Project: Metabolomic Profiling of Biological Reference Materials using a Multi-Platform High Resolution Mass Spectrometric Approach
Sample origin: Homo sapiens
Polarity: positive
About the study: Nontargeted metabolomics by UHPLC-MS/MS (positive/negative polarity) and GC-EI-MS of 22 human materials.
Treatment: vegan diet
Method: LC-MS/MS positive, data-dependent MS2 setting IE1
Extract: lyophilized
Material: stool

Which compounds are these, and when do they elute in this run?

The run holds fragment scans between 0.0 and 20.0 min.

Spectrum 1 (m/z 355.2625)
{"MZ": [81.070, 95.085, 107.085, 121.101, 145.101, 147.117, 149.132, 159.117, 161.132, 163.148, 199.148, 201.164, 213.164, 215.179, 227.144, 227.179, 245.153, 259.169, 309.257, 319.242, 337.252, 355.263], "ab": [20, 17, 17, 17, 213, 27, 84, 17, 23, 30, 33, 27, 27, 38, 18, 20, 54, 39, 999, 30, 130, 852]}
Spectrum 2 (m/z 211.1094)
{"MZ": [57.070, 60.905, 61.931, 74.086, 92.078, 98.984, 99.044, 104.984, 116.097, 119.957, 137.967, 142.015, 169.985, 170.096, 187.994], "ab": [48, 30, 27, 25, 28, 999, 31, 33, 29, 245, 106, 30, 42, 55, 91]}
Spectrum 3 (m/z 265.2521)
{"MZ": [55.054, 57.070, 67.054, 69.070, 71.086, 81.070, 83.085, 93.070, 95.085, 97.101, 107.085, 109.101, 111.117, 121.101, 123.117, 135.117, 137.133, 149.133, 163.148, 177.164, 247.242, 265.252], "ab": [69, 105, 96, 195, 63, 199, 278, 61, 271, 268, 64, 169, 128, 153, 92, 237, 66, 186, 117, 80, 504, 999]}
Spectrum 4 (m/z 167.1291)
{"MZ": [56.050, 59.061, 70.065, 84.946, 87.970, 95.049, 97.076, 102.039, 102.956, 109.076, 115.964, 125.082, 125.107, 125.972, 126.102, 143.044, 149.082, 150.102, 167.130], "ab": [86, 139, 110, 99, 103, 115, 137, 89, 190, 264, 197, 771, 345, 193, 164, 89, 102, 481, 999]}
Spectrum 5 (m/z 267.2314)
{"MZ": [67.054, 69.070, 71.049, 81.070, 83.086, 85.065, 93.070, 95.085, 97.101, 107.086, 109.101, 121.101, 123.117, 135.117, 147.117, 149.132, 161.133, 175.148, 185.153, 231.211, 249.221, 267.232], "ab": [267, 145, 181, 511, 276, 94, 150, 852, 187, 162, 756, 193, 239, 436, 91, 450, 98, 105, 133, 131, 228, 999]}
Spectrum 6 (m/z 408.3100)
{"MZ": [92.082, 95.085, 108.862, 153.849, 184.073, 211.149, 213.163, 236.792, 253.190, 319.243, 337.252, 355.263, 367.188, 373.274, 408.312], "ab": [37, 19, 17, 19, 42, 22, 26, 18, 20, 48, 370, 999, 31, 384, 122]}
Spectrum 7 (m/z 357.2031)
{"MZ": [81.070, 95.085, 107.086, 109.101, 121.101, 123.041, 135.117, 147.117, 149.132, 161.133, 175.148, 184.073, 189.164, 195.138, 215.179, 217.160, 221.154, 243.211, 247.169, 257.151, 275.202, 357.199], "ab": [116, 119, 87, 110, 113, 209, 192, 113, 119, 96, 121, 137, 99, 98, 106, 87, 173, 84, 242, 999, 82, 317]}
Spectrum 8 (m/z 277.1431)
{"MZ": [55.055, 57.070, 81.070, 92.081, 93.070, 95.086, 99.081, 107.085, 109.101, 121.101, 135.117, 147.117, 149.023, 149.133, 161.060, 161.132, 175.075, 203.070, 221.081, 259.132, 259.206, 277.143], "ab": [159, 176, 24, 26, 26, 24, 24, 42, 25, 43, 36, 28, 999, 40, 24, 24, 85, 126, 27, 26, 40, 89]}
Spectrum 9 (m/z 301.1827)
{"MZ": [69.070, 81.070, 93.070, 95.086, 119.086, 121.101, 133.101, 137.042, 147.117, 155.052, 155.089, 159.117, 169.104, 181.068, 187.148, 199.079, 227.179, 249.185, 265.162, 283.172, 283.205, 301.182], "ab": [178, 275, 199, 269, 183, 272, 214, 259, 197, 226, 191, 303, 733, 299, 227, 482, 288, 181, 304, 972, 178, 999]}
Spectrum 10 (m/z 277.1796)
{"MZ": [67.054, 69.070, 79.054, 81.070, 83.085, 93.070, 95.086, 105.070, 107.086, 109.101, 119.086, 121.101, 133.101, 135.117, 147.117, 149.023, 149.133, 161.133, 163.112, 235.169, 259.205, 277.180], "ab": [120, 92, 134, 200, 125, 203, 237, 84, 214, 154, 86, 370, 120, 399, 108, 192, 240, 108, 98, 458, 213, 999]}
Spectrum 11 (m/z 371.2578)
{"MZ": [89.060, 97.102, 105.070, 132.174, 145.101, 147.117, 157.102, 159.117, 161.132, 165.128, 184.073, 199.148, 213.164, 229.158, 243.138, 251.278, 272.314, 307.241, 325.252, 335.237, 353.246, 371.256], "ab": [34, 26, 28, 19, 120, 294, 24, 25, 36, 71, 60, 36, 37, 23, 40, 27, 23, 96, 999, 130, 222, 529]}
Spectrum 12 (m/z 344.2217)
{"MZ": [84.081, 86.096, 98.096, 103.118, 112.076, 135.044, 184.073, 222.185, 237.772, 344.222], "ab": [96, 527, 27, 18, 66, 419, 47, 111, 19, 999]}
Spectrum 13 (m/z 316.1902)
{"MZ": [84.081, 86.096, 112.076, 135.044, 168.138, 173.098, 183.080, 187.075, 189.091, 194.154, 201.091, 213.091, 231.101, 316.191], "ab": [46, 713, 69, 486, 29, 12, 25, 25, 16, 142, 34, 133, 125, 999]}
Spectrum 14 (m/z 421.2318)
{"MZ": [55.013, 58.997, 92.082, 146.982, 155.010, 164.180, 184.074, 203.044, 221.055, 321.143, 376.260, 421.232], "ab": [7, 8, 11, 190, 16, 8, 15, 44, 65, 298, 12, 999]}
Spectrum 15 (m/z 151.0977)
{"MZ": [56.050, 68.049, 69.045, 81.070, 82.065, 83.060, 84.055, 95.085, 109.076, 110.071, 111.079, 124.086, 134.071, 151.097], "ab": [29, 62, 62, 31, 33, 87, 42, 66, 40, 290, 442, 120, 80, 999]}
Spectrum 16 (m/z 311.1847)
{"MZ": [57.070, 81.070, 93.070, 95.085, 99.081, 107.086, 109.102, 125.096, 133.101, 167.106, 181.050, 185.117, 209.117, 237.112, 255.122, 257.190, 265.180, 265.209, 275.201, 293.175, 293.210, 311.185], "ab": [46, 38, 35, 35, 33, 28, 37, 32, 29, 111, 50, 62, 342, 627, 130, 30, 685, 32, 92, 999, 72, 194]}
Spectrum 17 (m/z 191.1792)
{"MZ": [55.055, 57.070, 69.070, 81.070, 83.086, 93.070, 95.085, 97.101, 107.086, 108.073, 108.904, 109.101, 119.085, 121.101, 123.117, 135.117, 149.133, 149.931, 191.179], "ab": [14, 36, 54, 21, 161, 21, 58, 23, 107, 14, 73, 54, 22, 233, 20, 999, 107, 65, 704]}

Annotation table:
1 (355.2625): Ion formula C24H35O2+; adduct and structure open. Retention 14.1 min.
Peak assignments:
m/z 145.101 C11H13+
m/z 149.132 C11H17+
m/z 245.153 C16H21O2+ loss of C8H14
m/z 309.257 C23H33+ loss of CH2O2
m/z 337.252 C24H33O+ loss of H2O
m/z 355.263 C24H35O2+ (precursor)
2 (211.1094): Likely formula C8H19O4P ([M+H]+, ion C8H20O4P+). Retention 14.5 min.
Chance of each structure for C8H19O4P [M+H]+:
Di-n-butyl phosphate, CCCCOP(=O)(O)OCCCC, p=30%
butyl tert-butyl hydrogen phosphate, CCCCOP(=O)(O)OC(C)(C)C, p=7%
butyl 2-methylpropyl hydrogen phosphate, CCCCOP(=O)(O)OCC(C)C, p=5%
Octyl dihydrogen phosphate, CCCCCCCCOP(=O)(O)O, p=4%
not listed, p=54%
Peak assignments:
m/z 57.070 C4H9+ loss of C4H11O4P
m/z 98.984 H4O4P+ loss of C8H16
3 (265.2521): [M+H-H2O]+ of FA 18:1, C18H34O2; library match, given at the level the spectrum supports. Retention 15.0 min.
Peak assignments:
m/z 55.054 C4H7+
m/z 57.070 C4H9+
m/z 67.054 C5H7+ loss of C13H26O
m/z 69.070 C5H9+ loss of C13H24O
m/z 71.086 C5H11+ loss of C13H22O
m/z 81.070 C6H9+ loss of C12H24O
m/z 83.085 C6H11+ loss of C12H22O
m/z 93.070 C7H9+ loss of C11H24O
m/z 95.085 C7H11+ loss of C11H22O
m/z 97.101 C7H13+ loss of C11H20O
m/z 107.085 C8H11+ loss of C10H22O
m/z 109.101 C8H13+ loss of C10H20O
m/z 111.117 C8H15+ loss of C10H18O
m/z 121.101 C9H13+ loss of C9H20O
m/z 123.117 C9H15+ loss of C9H18O
m/z 135.117 C10H15+ loss of C8H18O
m/z 137.133 C10H17+ loss of C8H16O
m/z 149.133 C11H17+ loss of C7H16O
m/z 163.148 C12H19+ loss of C6H14O
m/z 177.164 C13H21+ loss of C5H12O
m/z 247.242 C18H31+ loss of H2O
m/z 265.252 C18H33O+ (precursor)
4 (167.1291): Ion formula C8H15N4+; adduct and structure open. Retention 14.4 min.
Peak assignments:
m/z 56.050 C3H6N+ loss of C5H9N3
m/z 59.061 C2H7N2+ loss of C6H8N2
m/z 70.065 C4H8N+ loss of C4H7N3
m/z 97.076 C5H9N2+ loss of C3H6N2
m/z 109.076 C6H9N2+ loss of C2H6N2
m/z 125.082 C5H9N4+ loss of C3H6
m/z 125.107 C7H13N2+ loss of CH2N2
m/z 126.102 C6H12N3+ loss of C2H3N
m/z 150.102 C8H12N3+ loss of NH3
m/z 167.130 C8H15N4+ (precursor)
5 (267.2314): Ion formula C17H31O2+; adduct and structure open. Retention 14.1 min.
Peak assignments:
m/z 67.054 C5H7+
m/z 69.070 C5H9+ loss of C12H22O2
m/z 71.049 C4H7O+ loss of C13H24O
m/z 81.070 C6H9+ loss of C11H22O2
m/z 83.086 C6H11+ loss of C11H20O2
m/z 85.065 C5H9O+ loss of C12H22O
m/z 93.070 C7H9+ loss of C10H22O2
m/z 95.085 C7H11+ loss of C10H20O2
m/z 97.101 C7H13+ loss of C10H18O2
m/z 107.086 C8H11+ loss of C9H20O2
m/z 109.101 C8H13+ loss of C9H18O2
m/z 121.101 C9H13+ loss of C8H18O2
m/z 123.117 C9H15+ loss of C8H16O2
m/z 135.117 C10H15+ loss of C7H16O2
m/z 149.132 C11H17+ loss of C6H14O2
m/z 185.153 C11H21O2+ loss of C6H10
m/z 231.211 C17H27+ loss of 2 H2O
m/z 249.221 C17H29O+ loss of H2O
m/z 267.232 C17H31O2+ (precursor)
6 (408.3100): Ion formula C24H42NO4+; adduct and structure open. Retention 14.4 min.
Peak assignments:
m/z 319.243 C24H31+ loss of H11NO4
m/z 337.252 C24H33O+ loss of H9NO3
m/z 355.263 C24H35O2+ loss of 2 H2O + NH3
m/z 373.274 C24H37O3+ loss of H2O + NH3
m/z 408.312 C24H42NO4+ (precursor)
7 (357.2031): Likely formula C20H30O4 ([M+Na]+, ion C20H30NaO4+). Retention 14.6 min.
Peak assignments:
m/z 81.070 C6H9+
m/z 95.085 C7H11+
m/z 107.086 C8H11+
m/z 109.101 C8H13+
m/z 121.101 C9H13+
m/z 123.041 C5H8NaO2+
m/z 135.117 C10H15+
m/z 147.117 C11H15+
m/z 149.132 C11H17+
m/z 161.133 C12H17+ loss of C8H13NaO4
m/z 175.148 C13H19+ loss of C7H11NaO4
m/z 184.073 C9H12O4+•
m/z 189.164 C14H21+ loss of C6H9NaO4
m/z 195.138 C12H19O2+ loss of C8H11NaO2
m/z 215.179 C16H23+ loss of C4H7NaO4
m/z 221.154 C14H21O2+ loss of C6H9NaO2
m/z 243.211 C18H27+ loss of C2H3NaO4
m/z 247.169 C16H23O2+ loss of C4H7NaO2
m/z 257.151 C15H22NaO2+ loss of C5H8O2
8 (277.1431): Ion formula C16H21O4+; adduct and structure open. Retention 14.0 min.
Peak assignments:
m/z 55.055 C4H7+
m/z 57.070 C4H9+
m/z 107.085 C8H11+ loss of C8H10O4
m/z 121.101 C9H13+ loss of C7H8O4
m/z 149.023 C8H5O3+ loss of C8H16O
m/z 175.075 C11H11O2+ loss of C5H10O2
m/z 203.070 C12H11O3+ loss of C4H10O
m/z 277.143 C16H21O4+ (precursor)
9 (301.1827): Formula only (level 4): ion C16H29O3S+; adduct uncertain. Retention 13.9 min.
Peak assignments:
m/z 69.070 C5H9+
m/z 81.070 C6H9+
m/z 93.070 C7H9+
m/z 95.086 C7H11+
m/z 119.086 C9H11+ loss of C7H18O3S
m/z 121.101 C9H13+ loss of C7H16O3S
m/z 133.101 C10H13+ loss of C6H16O3S
m/z 137.042 C8H9S+ loss of C8H20O3
m/z 147.117 C11H15+ loss of C5H14O3S
m/z 155.052 C8H11OS+ loss of C8H18O2
m/z 155.089 C9H15S+ loss of C7H14O3
m/z 159.117 C12H15+ loss of C4H14O3S
m/z 169.104 C10H17S+ loss of C6H12O3
m/z 187.148 C14H19+ loss of C2H10O3S
m/z 199.079 C10H15O2S+ loss of C6H14O
m/z 249.185 C16H25O2+ loss of H4OS
m/z 265.162 C16H25OS+ loss of 2 H2O
m/z 283.172 C16H27O2S+ loss of H2O
m/z 301.182 C16H29O3S+ (precursor)
10 (277.1796): Ion formula C17H25O3+; adduct and structure open. Retention 13.9 min.
Peak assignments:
m/z 67.054 C5H7+
m/z 69.070 C5H9+
m/z 79.054 C6H7+ loss of C11H18O3
m/z 81.070 C6H9+ loss of C11H16O3
m/z 83.085 C6H11+ loss of C11H14O3
m/z 93.070 C7H9+ loss of C10H16O3
m/z 95.086 C7H11+ loss of C10H14O3
m/z 105.070 C8H9+ loss of C9H16O3
m/z 107.086 C8H11+ loss of C9H14O3
m/z 109.101 C8H13+ loss of C9H12O3
m/z 119.086 C9H11+ loss of C8H14O3
m/z 121.101 C9H13+ loss of C8H12O3
m/z 133.101 C10H13+ loss of C7H12O3
m/z 135.117 C10H15+ loss of C7H10O3
m/z 147.117 C11H15+ loss of C6H10O3
m/z 149.023 C8H5O3+ loss of C9H20
m/z 149.133 C11H17+ loss of C6H8O3
m/z 161.133 C12H17+ loss of C5H8O3
m/z 163.112 C11H15O+ loss of C6H10O2
m/z 235.169 C15H23O2+ loss of C2H2O
m/z 277.180 C17H25O3+ (precursor)
11 (371.2578): Ion formula C24H35O3+; adduct and structure open. Retention 14.2 min.
Peak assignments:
m/z 145.101 C11H13+
m/z 147.117 C11H15+
m/z 165.128 C11H17O+
m/z 243.138 C16H19O2+ loss of C8H16O
m/z 307.241 C23H31+ loss of CH2O2 + H2O
m/z 325.252 C23H33O+ loss of CH2O2
m/z 335.237 C24H31O+ loss of 2 H2O
m/z 353.246 C24H33O2+ loss of H2O
m/z 371.256 C24H35O3+ (precursor)
12 (344.2217): [M+H]+ of Piperolein B (C21H29NO3); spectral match. O=C(CCCCCCC=Cc1ccc2c(c1)OCO2)N1CCCCC1. Retention 14.7 min.
Peak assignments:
m/z 84.081 C5H10N+ tetrahydropyridinium (piperidine type)
m/z 86.096 C5H12N+ (*N1CCCCC1)
m/z 98.096 C6H12N+
m/z 112.076 C6H10NO+ (*C(=O)N1CCCCC1)
m/z 135.044 C8H7O2+
m/z 222.185 C14H24NO+ (*C=CCCCCCCC(=O)N1CCCCC1)
m/z 344.222 C21H30NO3+ (precursor)
13 (316.1902): Formula C19H25NO3, ion [M+H]+. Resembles piperettine (c1cc2c(cc1C=CCCCCC(=O)N1CCCCC1)OCO2) but not peak for peak; possibly an isomer. Retention 14.3 min.
Peak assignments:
m/z 84.081 C5H10N+
m/z 86.096 C5H12N+
m/z 112.076 C6H10NO+
m/z 135.044 C8H7O2+ loss of C11H19NO
m/z 187.075 C12H11O2+ loss of C7H15NO
m/z 189.091 C12H13O2+ loss of C7H13NO
m/z 194.154 C12H20NO+ loss of C7H6O2
m/z 213.091 C14H13O2+ loss of C5H13NO
m/z 231.101 C14H15O3+ loss of C5H11N
m/z 316.191 C19H26NO3+ (precursor)
14 (421.2318): Likely formula C18H39O7P ([M+Na]+, ion C18H39NaO7P+). Retention 14.6 min.
Chance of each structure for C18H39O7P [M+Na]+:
Tri(butoxyethyl)phosphate, CCCCOCCOP(=O)(OCCOCCCC)OCCOCCCC, p=17%
not listed, p=83%
Peak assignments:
m/z 146.982 C2H5NaO4P+
m/z 203.044 C6H13NaO4P+
m/z 221.055 C6H15NaO5P+
m/z 321.143 C12H27NaO6P+ loss of C6H12O
m/z 421.232 C18H39NaO7P+ (precursor)
15 (151.0977): Ion formula C7H11N4+; adduct and structure open. Retention 14.3 min.
Peak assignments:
m/z 56.050 C3H6N+ loss of C4H5N3
m/z 68.049 C4H6N+ loss of C3H5N3
m/z 69.045 C3H5N2+ loss of C4H6N2
m/z 82.065 C5H8N+ loss of C2H3N3
m/z 83.060 C4H7N2+ loss of C3H4N2
m/z 84.055 C3H6N3+ loss of C4H5N
m/z 109.076 C6H9N2+ loss of CH2N2
m/z 110.071 C5H8N3+ loss of C2H3N
m/z 124.086 C6H10N3+ loss of HCN
m/z 134.071 C7H8N3+ loss of NH3
m/z 151.097 C7H11N4+ (precursor)
16 (311.1847): Ion formula C17H27O5+; adduct and structure open. Retention 14.0 min.
Peak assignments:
m/z 57.070 C4H9+
m/z 167.106 C10H15O2+ loss of C7H12O3
m/z 181.050 C9H9O4+ loss of C8H18O
m/z 185.117 C10H17O3+ loss of C7H10O2
m/z 209.117 C12H17O3+ loss of C5H10O2
m/z 237.112 C13H17O4+ loss of C4H10O
m/z 255.122 C13H19O5+ loss of C4H8
m/z 265.180 C16H25O3+ loss of CH2O2
m/z 293.175 C17H25O4+ loss of H2O
m/z 311.185 C17H27O5+ (precursor)
17 (191.1792): Ion formula C14H23+; adduct and structure open. Retention 14.2 min.
Peak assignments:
m/z 69.070 C5H9+ loss of C9H14
m/z 83.086 C6H11+ loss of C8H12
m/z 95.085 C7H11+ loss of C7H12
m/z 107.086 C8H11+ loss of C6H12
m/z 109.101 C8H13+ loss of C6H10
m/z 121.101 C9H13+ loss of C5H10
m/z 135.117 C10H15+ loss of C4H8
m/z 149.133 C11H17+ loss of C3H6
m/z 191.179 C14H23+ (precursor)
